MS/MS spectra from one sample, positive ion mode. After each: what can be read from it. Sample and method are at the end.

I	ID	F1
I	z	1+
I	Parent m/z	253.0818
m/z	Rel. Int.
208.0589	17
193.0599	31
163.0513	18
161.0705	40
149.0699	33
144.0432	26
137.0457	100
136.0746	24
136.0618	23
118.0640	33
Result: Fragment formulas: 193.0599 C9H9N2O3+, 161.0705 C9H9N2O+, 149.0699 C8H9N2O+, 144.0432 C9H6NO+, 136.0746 C8H10NO+, 118.0640 C8H8N+. The ion is C11H13N2O5+. RT = 32 s.
Ranked candidates for C11H12N2O5 [M+H]+: NC(=O)C(=O)NC(Cc1ccc(O)cc1)C(=O)O (in silico): 0.07; NC(=O)C12C(=O)NC(=O)C1(C(=O)O)C21CCCC1: 0.03; other: 0.90

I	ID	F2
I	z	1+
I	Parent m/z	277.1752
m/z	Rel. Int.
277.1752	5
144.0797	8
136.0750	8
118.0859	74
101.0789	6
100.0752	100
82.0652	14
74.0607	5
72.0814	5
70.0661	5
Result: Fragment formulas: 144.0797 C10H10N+, 136.0750 C8H10NO+, 118.0859 C5H12NO2+, 100.0752 C5H10NO+, 82.0652 C5H8N+, 70.0661 C4H8N+. C12H25N2O5+; most likely C12H24N2O5 as [M+H]+. No structure assigned. Likely class: Carboxylic acids and derivatives. RT = 71 s

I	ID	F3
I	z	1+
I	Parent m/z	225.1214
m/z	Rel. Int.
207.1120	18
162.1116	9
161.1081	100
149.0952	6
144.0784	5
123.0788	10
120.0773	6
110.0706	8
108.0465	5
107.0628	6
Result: Assigned ions: 207.1120 C11H15N2O2+, 161.1081 C10H13N2+. C11H17N2O3+; most likely C11H16N2O3 as [M+H]+. No structure assigned. RT = 99 s

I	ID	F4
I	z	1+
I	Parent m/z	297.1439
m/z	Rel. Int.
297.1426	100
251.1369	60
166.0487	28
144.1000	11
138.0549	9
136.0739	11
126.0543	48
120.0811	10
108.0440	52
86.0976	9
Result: Peaks explained: 251.1369 C13H19N2O3+, 166.0487 C8H8NO3+, 126.0543 C6H8NO2+, 108.0440 C6H6NO+. C14H21N2O5+; most likely C14H20N2O5 as [M+H]+. No structure assigned. Likely class: Carboxylic acids and derivatives. RT = 135 s

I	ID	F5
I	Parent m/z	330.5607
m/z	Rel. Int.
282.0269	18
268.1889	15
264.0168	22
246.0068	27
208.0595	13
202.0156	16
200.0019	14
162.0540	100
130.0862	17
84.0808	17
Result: No confident match or formula. RT = 140 s

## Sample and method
Source: Mus musculus
Acquired on: maXis
Preparation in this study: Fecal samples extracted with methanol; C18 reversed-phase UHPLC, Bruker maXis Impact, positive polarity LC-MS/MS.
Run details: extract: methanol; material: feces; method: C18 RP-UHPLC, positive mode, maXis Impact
Study: SEED Mouse Fecal
